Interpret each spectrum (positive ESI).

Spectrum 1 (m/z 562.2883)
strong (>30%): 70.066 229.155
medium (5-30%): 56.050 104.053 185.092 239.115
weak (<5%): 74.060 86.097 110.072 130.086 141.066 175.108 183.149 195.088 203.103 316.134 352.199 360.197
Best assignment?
Ion C24H44N5O8S+, likely [M+H]+ of C24H43N5O8S; structure open. Elutes at 4.3 min.
Candidates for C24H43N5O8S [M+H]+, with the chance of each: CSCCC(NC(=O)C(NC(=O)C(N)C(C)O)C(C)O)C(=O)N1CCCC1C(=O)NC(CC(C)C)C(=O)O (in silico), p=0.07 | CCC(C)C(NC(=O)C1CCCN1C(=O)C(CCSC)NC(=O)C(NC(=O)C(N)C(C)O)C(C)O)C(=O)O (in silico), p=0.05 | not listed, p=0.88
Peak formulas, by exact mass: 56.050: C3H6N+ | 70.066: C4H8N+ | 86.097: C5H12N+ | 104.053: C4H10NS+ | 130.086: C6H12NO2+ | 185.092: C8H13N2O3+ | 203.103: C8H15N2O4+ | 229.155: C11H21N2O3+ | 239.115: C10H15N4O3+ | 360.197: C16H30N3O4S+

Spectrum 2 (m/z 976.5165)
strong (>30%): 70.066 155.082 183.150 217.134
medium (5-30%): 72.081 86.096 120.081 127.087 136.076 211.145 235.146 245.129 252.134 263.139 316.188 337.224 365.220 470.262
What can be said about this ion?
Ion C49H70N9O12+, likely [M+H]+ of C49H69N9O12; structure open. Elutes at 5.8 min.
Candidates for C49H69N9O12 [M+H]+, with the chance of each: CCC(C)C(NC(=O)C1CCCN1C(=O)CNC(=O)C1CCCN1C(=O)C(Cc1ccccc1)NC(=O)C1CCCN1C(=O)C(NC(=O)C(N)Cc1ccc(O)cc1)C(C)C)C(=O)NC(CO)C(=O)O (in silico), p=0.11 | not listed, p=0.89
Peak formulas, by exact mass: 70.066: C4H8N+ | 72.081: C4H10N+ | 86.096: C5H12N+ | 120.081: C8H10N+ | 127.087: C6H11N2O+ | 136.076: C8H10NO+ | 155.082: C7H11N2O2+ | 183.150: C10H19N2O+ | 211.145: C11H19N2O2+ | 217.134: C13H17N2O+ | 235.146: C13H19N2O2+ | 245.129: C14H17N2O2+ | 252.134: C12H18N3O3+ | 263.139: C14H19N2O3+

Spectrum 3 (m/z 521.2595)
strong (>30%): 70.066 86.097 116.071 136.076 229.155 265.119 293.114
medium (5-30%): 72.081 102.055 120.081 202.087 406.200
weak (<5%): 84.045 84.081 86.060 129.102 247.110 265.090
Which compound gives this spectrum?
Ion C25H37N4O8+, likely [M+H]+ of C25H36N4O8; structure open. Likely class: Carboxylic acids and derivatives. Elutes at 4.5 min.
Candidates for C25H36N4O8 [M+H]+, with the chance of each: CCC(C)C(NC(=O)C(CCC(=O)O)NC(=O)C(N)Cc1ccc(O)cc1)C(=O)N1CCCC1C(=O)O (in silico), p=0.08 | CC(C)CC(NC(=O)C(CCC(=O)O)NC(=O)C(N)Cc1ccc(O)cc1)C(=O)N1CCCC1C(=O)O (in silico), p=0.07 | not listed, p=0.85
Peak formulas, by exact mass: 70.066: C4H8N+ | 72.081: C4H10N+ | 84.045: C4H6NO+ | 84.081: C5H10N+ | 86.060: C4H8NO+ | 86.097: C5H12N+ | 102.055: C4H8NO2+ | 116.071: C5H10NO2+ | 120.081: C8H10N+ | 129.102: C6H13N2O+ | 136.076: C8H10NO+ | 202.087: C12H12NO2+ | 229.155: C11H21N2O3+ | 265.119: C13H17N2O4+ | 293.114: C14H17N2O5+

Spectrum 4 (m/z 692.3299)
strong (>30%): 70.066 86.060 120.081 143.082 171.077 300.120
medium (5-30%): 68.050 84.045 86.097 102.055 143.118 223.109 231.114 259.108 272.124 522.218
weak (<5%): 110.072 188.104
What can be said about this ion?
Ion C31H46N7O11+, likely [M+H]+ of C31H45N7O11; structure open. Elutes at 4.1 min.
Peak formulas, by exact mass: 68.050: C4H6N+ | 70.066: C4H8N+ | 84.045: C4H6NO+ | 86.060: C4H8NO+ | 86.097: C5H12N+ | 102.055: C4H8NO2+ | 110.072: C5H8N3+ | 120.081: C8H10N+ | 143.082: C6H11N2O2+ | 143.118: C7H15N2O+ | 171.077: C7H11N2O3+ | 188.104: C7H14N3O3+ | 223.109: C11H15N2O3+ | 231.114: C13H15N2O2+ | 259.108: C14H15N2O3+ | 272.124: C11H18N3O5+

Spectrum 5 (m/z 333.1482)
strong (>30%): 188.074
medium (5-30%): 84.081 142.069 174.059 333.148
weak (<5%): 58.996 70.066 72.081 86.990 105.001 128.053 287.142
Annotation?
Ion C14H25N2O5S+, likely [M+H]+ of C14H24N2O5S; structure open. Likely class: Carboxylic acids and derivatives. Elutes at 6.4 min.
Peak formulas, by exact mass: 84.081: C5H10N+ | 105.001: C3H5O2S+ | 142.069: C7H12NS+ (loss of C7H13NO5) | 174.059: C7H12NO2S+ (loss of C7H13NO3) | 188.074: C8H14NO2S+ (loss of C6H11NO3) | 333.148: C14H25N2O5S+ (precursor)

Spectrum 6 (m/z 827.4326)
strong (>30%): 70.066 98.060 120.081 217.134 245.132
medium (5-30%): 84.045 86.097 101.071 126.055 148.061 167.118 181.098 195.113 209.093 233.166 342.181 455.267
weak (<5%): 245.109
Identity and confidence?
Ion C40H59N8O11+, likely [M+H]+ of C40H58N8O11; structure open. Elutes at 5.8 min.
Peak formulas, by exact mass: 70.066: C4H8N+ | 84.045: C4H6NO+ | 86.097: C5H12N+ | 98.060: C5H8NO+ | 101.071: C4H9N2O+ | 120.081: C8H10N+ | 126.055: C6H8NO2+ | 148.061: C5H10NO4+ | 167.118: C9H15N2O+ | 181.098: C9H13N2O2+ | 195.113: C10H15N2O2+ | 209.093: C10H13N2O3+ | 217.134: C13H17N2O+ | 233.166: C14H21N2O+ | 245.109: C5H17N4O7+ | 342.181: C19H24N3O3+

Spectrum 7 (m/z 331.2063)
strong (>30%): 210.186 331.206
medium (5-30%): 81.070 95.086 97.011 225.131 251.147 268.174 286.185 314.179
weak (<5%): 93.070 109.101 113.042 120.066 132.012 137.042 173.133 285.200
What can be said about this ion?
Composition C16H31N2O3S+; not identified further. Elutes at 6.7 min.
Peak formulas, by exact mass: 81.070: C6H9+ | 93.070: C7H9+ | 95.086: C7H11+ | 97.011: C5H5S+ | 137.042: C8H9S+ (loss of C8H22N2O3) | 173.133: C13H17+ (loss of C3H14N2O3S) | 210.186: C13H24NO+ (loss of C3H7NO2S) | 225.131: C13H21OS+ (loss of C3H10N2O2) | 251.147: C15H23OS+ (loss of CH8N2O2) | 268.174: C15H26NOS+ (loss of CH5NO2) | 285.200: C15H29N2OS+ (loss of CH2O2) | 286.185: C15H28NO2S+ (loss of CH3NO) | 314.179: C16H28NO3S+ (loss of NH3) | 331.206: C16H31N2O3S+ (precursor)

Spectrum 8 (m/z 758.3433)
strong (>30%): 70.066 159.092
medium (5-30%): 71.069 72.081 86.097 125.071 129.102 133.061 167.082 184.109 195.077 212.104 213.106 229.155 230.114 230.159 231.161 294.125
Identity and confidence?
Formula C38H44FN9O7 ([M+H]+), rings plus double bonds: 21. No structure assigned. Elutes at 4.7 min.
Peak formulas, by exact mass: 70.066: C4H8N+ | 72.081: C4H10N+ | 86.097: C5H12N+ | 125.071: C6H9N2O+ | 129.102: C6H13N2O+ | 133.061: C4H9N2O3+ | 159.092: C10H11N2+

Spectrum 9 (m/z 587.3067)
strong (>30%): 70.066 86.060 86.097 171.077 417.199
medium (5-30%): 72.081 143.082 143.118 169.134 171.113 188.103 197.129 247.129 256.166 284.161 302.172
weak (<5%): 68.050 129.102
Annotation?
Ion C25H43N6O10+, likely [M+H]+ of C25H42N6O10; structure open. Likely class: Carboxylic acids and derivatives. Elutes at 4.1 min.
Candidates for C25H42N6O10 [M+H]+, with the chance of each: CCC(C)C(NC(=O)CNC(=O)C1CC(O)CN1C(=O)C(NC(=O)CN)C(C)CC)C(=O)NC(CC(=O)O)C(=O)O (in silico), p=0.10 | not listed, p=0.90
Peak formulas, by exact mass: 68.050: C4H6N+ | 70.066: C4H8N+ | 72.081: C4H10N+ | 86.060: C4H8NO+ | 86.097: C5H12N+ | 129.102: C6H13N2O+ | 143.082: C6H11N2O2+ | 143.118: C7H15N2O+ | 169.134: C9H17N2O+ | 171.077: C7H11N2O3+ | 171.113: C8H15N2O2+ | 188.103: C7H14N3O3+ | 197.129: C10H17N2O2+ | 247.129: C10H19N2O5+ | 256.166: C12H22N3O3+ | 284.161: C13H22N3O4+ | 302.172: C13H24N3O5+ | 417.199: C17H29N4O8+ (loss of C8H14N2O2)

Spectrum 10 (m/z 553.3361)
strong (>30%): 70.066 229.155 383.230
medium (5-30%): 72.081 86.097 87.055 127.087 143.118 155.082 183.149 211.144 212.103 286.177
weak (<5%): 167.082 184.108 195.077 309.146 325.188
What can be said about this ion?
Ion C26H45N6O7+, likely [M+H]+ of C26H44N6O7; structure open. Elutes at 4.2 min.
Peak formulas, by exact mass: 70.066: C4H8N+ | 72.081: C4H10N+ | 86.097: C5H12N+ | 87.055: C3H7N2O+ | 127.087: C6H11N2O+ | 143.118: C7H15N2O+ | 155.082: C7H11N2O2+ | 183.149: C10H19N2O+ | 211.144: C11H19N2O2+ | 212.103: C9H14N3O3+ | 229.155: C11H21N2O3+ | 286.177: C13H24N3O4+ | 325.188: C15H25N4O4+ | 383.230: C18H31N4O5+ (loss of C8H14N2O2)

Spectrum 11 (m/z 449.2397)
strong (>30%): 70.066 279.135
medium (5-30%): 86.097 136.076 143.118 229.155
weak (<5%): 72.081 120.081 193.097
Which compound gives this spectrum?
Ion C22H33N4O6+, likely [M+H]+ of C22H32N4O6; structure open. Elutes at 4.0 min.
Candidates for C22H32N4O6 [M+H]+, with the chance of each: CCC(C)C(NC(=O)CN)C(=O)N1CCCC1C(=O)NC(Cc1ccc(O)cc1)C(=O)O (in silico), p=0.09 | CC(C)CC(NC(=O)CN)C(=O)N1CCCC1C(=O)NC(Cc1ccc(O)cc1)C(=O)O (in silico), p=0.03 | not listed, p=0.88
Peak formulas, by exact mass: 70.066: C4H8N+ | 86.097: C5H12N+ | 136.076: C8H10NO+ | 143.118: C7H15N2O+ | 229.155: C11H21N2O3+ | 279.135: C14H19N2O4+ (loss of C8H14N2O2)

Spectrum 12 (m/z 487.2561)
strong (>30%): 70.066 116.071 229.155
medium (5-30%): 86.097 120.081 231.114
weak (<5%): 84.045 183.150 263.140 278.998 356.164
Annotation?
Composition C25H35N4O6+; not identified further. Elutes at 6.7 min.
Peak formulas, by exact mass: 70.066: C4H8N+ | 86.097: C5H12N+ | 116.071: C5H10NO2+ | 120.081: C8H10N+ | 229.155: C11H21N2O3+ | 231.114: C13H15N2O2+ | 263.140: C14H19N2O3+

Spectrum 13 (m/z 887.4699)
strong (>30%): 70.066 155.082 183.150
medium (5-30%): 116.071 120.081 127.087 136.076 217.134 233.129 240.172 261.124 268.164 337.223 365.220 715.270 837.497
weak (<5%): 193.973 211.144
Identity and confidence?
Ion C46H63N8O10+, likely [M+H]+ of C46H62N8O10; structure open. Likely class: Carboxylic acids and derivatives. Elutes at 6.1 min.
Candidates for C46H62N8O10 [M+H]+, with the chance of each: CCC(C)C(NC(=O)C1CCCN1C(=O)CNC(=O)C1CCCN1C(=O)C(Cc1ccccc1)NC(=O)C1CCCN1C(=O)C(N)Cc1ccc(O)cc1)C(=O)N1CCCC1C(=O)O, p=0.49 | CC(C)CC(NC(=O)C1CCCN1C(=O)CNC(=O)C1CCCN1C(=O)C(Cc1ccccc1)NC(=O)C1CCCN1C(=O)C(N)Cc1ccc(O)cc1)C(=O)N1CCCC1C(=O)O (in silico), p=0.04 | not listed, p=0.47
Peak formulas, by exact mass: 70.066: C4H8N+ | 116.071: C5H10NO2+ | 120.081: C8H10N+ | 127.087: C6H11N2O+ | 136.076: C8H10NO+ | 155.082: C7H11N2O2+ | 183.150: C10H19N2O+ | 211.144: C11H19N2O2+ | 217.134: C13H17N2O+ | 233.129: C13H17N2O2+ | 261.124: C14H17N2O3+ | 715.270: C36H39N6O10+ (loss of C10H24N2)

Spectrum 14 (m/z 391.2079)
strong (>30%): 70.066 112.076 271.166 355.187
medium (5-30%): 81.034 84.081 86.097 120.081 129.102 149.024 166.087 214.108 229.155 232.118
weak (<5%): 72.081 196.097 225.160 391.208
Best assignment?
Ion C17H31N2O8+, likely [M+H]+ of C17H30N2O8; structure open. Elutes at 4.2 min.
Peak formulas, by exact mass: 70.066: C4H8N+ | 72.081: C4H10N+ | 81.034: C5H5O+ | 84.081: C5H10N+ | 86.097: C5H12N+ | 112.076: C6H10NO+ | 120.081: C8H10N+ | 129.102: C6H13N2O+ | 149.024: C8H5O3+ | 166.087: C9H12NO2+ | 196.097: C10H14NO3+ (loss of C7H17NO5) | 214.108: C10H16NO4+ (loss of C7H15NO4) | 225.160: C12H21N2O2+ (loss of C5H10O6) | 229.155: C11H21N2O3+ (loss of C6H10O5) | 232.118: C10H18NO5+ (loss of C7H13NO3) | 271.166: C13H23N2O4+ (loss of C4H8O4) | 355.187: C17H27N2O6+ (loss of 2 H2O) | 391.208: C17H31N2O8+ (precursor)

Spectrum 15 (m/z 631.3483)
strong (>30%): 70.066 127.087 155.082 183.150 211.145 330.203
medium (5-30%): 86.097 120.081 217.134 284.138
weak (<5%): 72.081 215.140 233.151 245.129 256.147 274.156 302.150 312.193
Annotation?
Composition C31H47N6O8+; not identified further. Elutes at 4.9 min.
Peak formulas, by exact mass: 70.066: C4H8N+ | 86.097: C5H12N+ | 120.081: C8H10N+ | 127.087: C6H11N2O+ | 155.082: C7H11N2O2+ | 183.150: C10H19N2O+ | 211.145: C11H19N2O2+ | 217.134: C13H17N2O+ | 302.150: C16H20N3O3+ | 312.193: C15H26N3O4+ | 330.203: C15H28N3O5+

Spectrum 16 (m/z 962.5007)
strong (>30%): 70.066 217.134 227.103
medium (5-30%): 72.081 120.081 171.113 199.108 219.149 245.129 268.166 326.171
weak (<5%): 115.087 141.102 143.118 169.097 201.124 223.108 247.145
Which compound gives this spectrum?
Composition C48H68N9O12+; not identified further. Elutes at 6.3 min.
Peak formulas, by exact mass: 70.066: C4H8N+ | 72.081: C4H10N+ | 120.081: C8H10N+ | 169.097: C8H13N2O2+ | 171.113: C8H15N2O2+ | 199.108: C9H15N2O3+ | 217.134: C13H17N2O+ | 219.149: C13H19N2O+ | 223.108: C11H15N2O3+ | 227.103: C10H15N2O4+ | 245.129: C14H17N2O2+ | 268.166: C13H22N3O3+

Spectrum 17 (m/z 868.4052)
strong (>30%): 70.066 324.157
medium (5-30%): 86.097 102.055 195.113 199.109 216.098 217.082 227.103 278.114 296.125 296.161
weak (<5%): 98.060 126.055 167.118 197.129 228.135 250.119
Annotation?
Composition C37H58N9O15+; not identified further. Elutes at 4.5 min.
Peak formulas, by exact mass: 70.066: C4H8N+ | 86.097: C5H12N+ | 98.060: C5H8NO+ | 102.055: C4H8NO2+ | 126.055: C6H8NO2+ | 167.118: C9H15N2O+ | 195.113: C10H15N2O2+ | 197.129: C10H17N2O2+ | 199.109: C9H15N2O3+ | 216.098: C8H14N3O4+ | 217.082: C8H13N2O5+ | 228.135: C10H18N3O3+ | 250.119: C12H16N3O3+

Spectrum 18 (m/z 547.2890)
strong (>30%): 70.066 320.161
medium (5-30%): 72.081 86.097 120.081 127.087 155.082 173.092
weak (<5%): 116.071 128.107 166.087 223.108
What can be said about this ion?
Ion C26H39N6O7+, likely [M+H]+ of C26H38N6O7; structure open. Elutes at 4.6 min.
Peak formulas, by exact mass: 70.066: C4H8N+ | 72.081: C4H10N+ | 86.097: C5H12N+ | 120.081: C8H10N+ | 127.087: C6H11N2O+ | 155.082: C7H11N2O2+ | 173.092: C7H13N2O3+ | 223.108: C11H15N2O3+ | 320.161: C16H22N3O4+

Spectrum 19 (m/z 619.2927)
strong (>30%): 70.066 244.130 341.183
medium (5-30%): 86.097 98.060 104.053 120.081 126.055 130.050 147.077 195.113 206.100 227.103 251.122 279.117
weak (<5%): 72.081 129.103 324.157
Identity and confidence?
Ion C29H43N6O7S+, likely [M+H]+ of C29H42N6O7S; structure open. Elutes at 4.3 min.
Candidates for C29H42N6O7S [M+H]+, with the chance of each: CSCCC(N)C(=O)NC(Cc1ccccc1)C(=O)N1CCCC1C(=O)N1CCCC1C(=O)NC(CCC(N)=O)C(=O)O (in silico), p=0.23 | not listed, p=0.77
Peak formulas, by exact mass: 70.066: C4H8N+ | 72.081: C4H10N+ | 86.097: C5H12N+ | 98.060: C5H8NO+ | 104.053: C4H10NS+ | 120.081: C8H10N+ | 126.055: C6H8NO2+ | 130.050: C5H8NO3+ | 147.077: C5H11N2O3+ | 195.113: C10H15N2O2+ | 206.100: C12H16NS+ | 244.130: C10H18N3O4+ | 251.122: C13H19N2OS+ | 341.183: C15H25N4O5+

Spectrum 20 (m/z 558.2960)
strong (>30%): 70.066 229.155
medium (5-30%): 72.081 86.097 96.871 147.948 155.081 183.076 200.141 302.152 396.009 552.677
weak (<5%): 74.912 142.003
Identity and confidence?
Ion C28H40N5O7+, likely [M+H]+ of C28H39N5O7; structure open. Elutes at 6.8 min.
Peak formulas, by exact mass: 70.066: C4H8N+ | 72.081: C4H10N+ | 86.097: C5H12N+ | 155.081: C7H11N2O2+ | 183.076: C8H11N2O3+ | 200.141: C9H18N3O2+ | 229.155: C11H21N2O3+

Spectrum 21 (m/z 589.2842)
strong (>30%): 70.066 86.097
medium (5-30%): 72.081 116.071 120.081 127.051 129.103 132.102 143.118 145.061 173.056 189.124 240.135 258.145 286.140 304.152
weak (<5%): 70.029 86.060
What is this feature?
Ion C24H41N6O11+, likely [M+H]+ of C24H40N6O11; structure open. Elutes at 4.7 min.
Peak formulas, by exact mass: 70.029: C3H4NO+ | 70.066: C4H8N+ | 72.081: C4H10N+ | 86.060: C4H8NO+ | 86.097: C5H12N+ | 116.071: C5H10NO2+ | 120.081: C8H10N+ | 127.051: C5H7N2O2+ | 129.103: C6H13N2O+ | 132.102: C6H14NO2+ | 143.118: C7H15N2O+ | 145.061: C5H9N2O3+ | 173.056: C6H9N2O4+ | 189.124: C8H17N2O3+ | 240.135: C11H18N3O3+ | 258.145: C11H20N3O4+ | 286.140: C12H20N3O5+ | 304.152: C12H22N3O6+

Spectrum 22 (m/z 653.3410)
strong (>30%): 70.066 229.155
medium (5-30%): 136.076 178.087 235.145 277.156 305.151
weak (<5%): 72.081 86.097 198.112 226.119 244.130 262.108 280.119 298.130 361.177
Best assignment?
Composition C31H49N4O11+; not identified further. Elutes at 5.6 min.
Peak formulas, by exact mass: 70.066: C4H8N+ | 136.076: C8H10NO+ | 178.087: C10H12NO2+ | 229.155: C11H21N2O3+ | 235.145: C13H19N2O2+ | 277.156: C15H21N2O3+ | 280.119: C14H18NO5+ | 305.151: C16H21N2O4+

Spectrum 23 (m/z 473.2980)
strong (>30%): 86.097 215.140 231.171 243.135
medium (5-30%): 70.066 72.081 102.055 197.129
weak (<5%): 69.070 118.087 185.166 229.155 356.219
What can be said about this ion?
Ion C22H41N4O7+, likely [M+H]+ of C22H40N4O7; structure open. Elutes at 4.5 min.
Peak formulas, by exact mass: 70.066: C4H8N+ | 72.081: C4H10N+ | 86.097: C5H12N+ | 102.055: C4H8NO2+ | 118.087: C5H12NO2+ | 197.129: C10H17N2O2+ | 215.140: C10H19N2O3+ | 231.171: C11H23N2O3+ | 243.135: C11H19N2O4+ | 356.219: C17H30N3O5+ (loss of C5H11NO2)

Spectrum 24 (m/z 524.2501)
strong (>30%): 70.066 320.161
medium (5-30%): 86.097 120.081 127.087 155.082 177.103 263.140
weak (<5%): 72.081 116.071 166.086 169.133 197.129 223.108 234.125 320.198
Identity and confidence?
Ion C27H34N5O6+, likely [M+H]+ of C27H33N5O6; structure open. Elutes at 5.5 min.
Candidates for C27H33N5O6 [M+H]+, with the chance of each: NCC(=O)NC(Cc1ccccc1)C(=O)N1CCCC1C(=O)NCC(=O)NC(Cc1ccccc1)C(=O)O (in silico), p=0.21 | not listed, p=0.79
Peak formulas, by exact mass: 70.066: C4H8N+ | 86.097: C5H12N+ | 120.081: C8H10N+ | 127.087: C6H11N2O+ | 155.082: C7H11N2O2+ | 177.103: C10H13N2O+ | 263.140: C14H19N2O3+ | 320.161: C16H22N3O4+

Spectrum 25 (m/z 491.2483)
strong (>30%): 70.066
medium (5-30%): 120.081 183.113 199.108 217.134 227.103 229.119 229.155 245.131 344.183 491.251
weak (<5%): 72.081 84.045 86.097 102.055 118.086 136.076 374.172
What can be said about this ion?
Ion C24H35N4O7+, likely [M+H]+ of C24H34N4O7; structure open. Elutes at 4.5 min.
Candidates for C24H34N4O7 [M+H]+, with the chance of each: CC(C)C(NC(=O)C(CCC(=O)O)NC(=O)C1CCCN1C(=O)C(N)Cc1ccccc1)C(=O)O (in silico), p=0.23 | not listed, p=0.77
Peak formulas, by exact mass: 70.066: C4H8N+ | 86.097: C5H12N+ | 102.055: C4H8NO2+ | 120.081: C8H10N+ | 136.076: C8H10NO+ | 183.113: C9H15N2O2+ | 199.108: C9H15N2O3+ | 217.134: C13H17N2O+ | 227.103: C10H15N2O4+ | 229.119: C10H17N2O4+ | 229.155: C11H21N2O3+ | 344.183: C15H26N3O6+ (loss of C9H9NO) | 374.172: C19H24N3O5+ (loss of C5H11NO2) | 491.251: C24H35N4O7+ (precursor)

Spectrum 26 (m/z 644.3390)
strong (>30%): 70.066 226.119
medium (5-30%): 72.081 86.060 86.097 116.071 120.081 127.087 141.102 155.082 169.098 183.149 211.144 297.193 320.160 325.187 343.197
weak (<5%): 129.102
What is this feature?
Composition C31H46N7O8+; not identified further. Elutes at 4.8 min.
Peak formulas, by exact mass: 70.066: C4H8N+ | 72.081: C4H10N+ | 86.060: C4H8NO+ | 86.097: C5H12N+ | 116.071: C5H10NO2+ | 120.081: C8H10N+ | 127.087: C6H11N2O+ | 141.102: C7H13N2O+ | 155.082: C7H11N2O2+ | 169.098: C8H13N2O2+ | 183.149: C10H19N2O+ | 211.144: C11H19N2O2+ | 226.119: C10H16N3O3+ | 297.193: C14H25N4O3+ | 343.197: C15H27N4O5+

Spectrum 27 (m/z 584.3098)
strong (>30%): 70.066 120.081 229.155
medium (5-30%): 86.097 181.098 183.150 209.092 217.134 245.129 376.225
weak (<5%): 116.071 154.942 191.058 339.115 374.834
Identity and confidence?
Ion C30H42N5O7+, likely [M+H]+ of C30H41N5O7; structure open. Elutes at 6.8 min.
Candidates for C30H41N5O7 [M+H]+, with the chance of each: CCC(C)C(NC(=O)C1CCCN1C(=O)C(Cc1ccccc1)NC(=O)C1CCCN1C(=O)C1CCC(=O)N1)C(=O)O (in silico), p=0.11 | CC(C)CC(NC(=O)C1CCCN1C(=O)C(Cc1ccccc1)NC(=O)C1CCCN1C(=O)C1CCC(=O)N1)C(=O)O (in silico), p=0.03 | not listed, p=0.86
Peak formulas, by exact mass: 70.066: C4H8N+ | 86.097: C5H12N+ | 120.081: C8H10N+ | 181.098: C9H13N2O2+ | 183.150: C10H19N2O+ | 209.092: C10H13N2O3+ | 217.134: C13H17N2O+ | 229.155: C11H21N2O3+ | 245.129: C14H17N2O2+ | 376.225: C20H30N3O4+

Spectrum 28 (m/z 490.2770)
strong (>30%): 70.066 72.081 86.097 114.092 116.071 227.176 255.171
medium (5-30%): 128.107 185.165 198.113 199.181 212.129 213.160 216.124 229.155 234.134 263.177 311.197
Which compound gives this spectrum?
Ion C22H40N3O9+, likely [M+H]+ of C22H39N3O9; structure open. Elutes at 5.2 min.
Peak formulas, by exact mass: 70.066: C4H8N+ | 72.081: C4H10N+ | 86.097: C5H12N+ | 114.092: C6H12NO+ | 116.071: C5H10NO2+ | 128.107: C7H14NO+ | 185.165: C10H21N2O+ | 198.113: C10H16NO3+ | 199.181: C11H23N2O+ | 212.129: C11H18NO3+ | 213.160: C11H21N2O2+ | 216.124: C10H18NO4+ | 227.176: C12H23N2O2+ | 229.155: C11H21N2O3+ | 234.134: C10H20NO5+ | 255.171: C13H23N2O3+ | 263.177: C15H23N2O2+ | 311.197: C16H27N2O4+ (loss of C6H13NO5)

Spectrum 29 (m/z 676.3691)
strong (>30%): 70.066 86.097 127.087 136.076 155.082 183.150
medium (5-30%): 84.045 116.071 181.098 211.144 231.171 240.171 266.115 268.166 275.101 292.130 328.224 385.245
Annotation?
Ion C32H50N7O9+, likely [M+H]+ of C32H49N7O9; structure open. Elutes at 4.4 min.
Peak formulas, by exact mass: 70.066: C4H8N+ | 84.045: C4H6NO+ | 86.097: C5H12N+ | 116.071: C5H10NO2+ | 127.087: C6H11N2O+ | 136.076: C8H10NO+ | 155.082: C7H11N2O2+ | 181.098: C9H13N2O2+ | 183.150: C10H19N2O+ | 211.144: C11H19N2O2+ | 231.171: C11H23N2O3+ | 240.171: C12H22N3O2+ | 268.166: C13H22N3O3+

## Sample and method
Acquired on: Q Exactive
Preparation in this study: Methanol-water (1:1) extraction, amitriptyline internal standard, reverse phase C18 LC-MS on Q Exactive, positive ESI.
Sample: run type: medium control; medium: diluted BHI; time: 24 h; method: C18 reverse phase, positive ESI, Q Exactive; setting: anaerobic; extract: methanol-water (1:1); treatment: none (BHI only)
Dataset: Bacteroides thetaiotaomicron
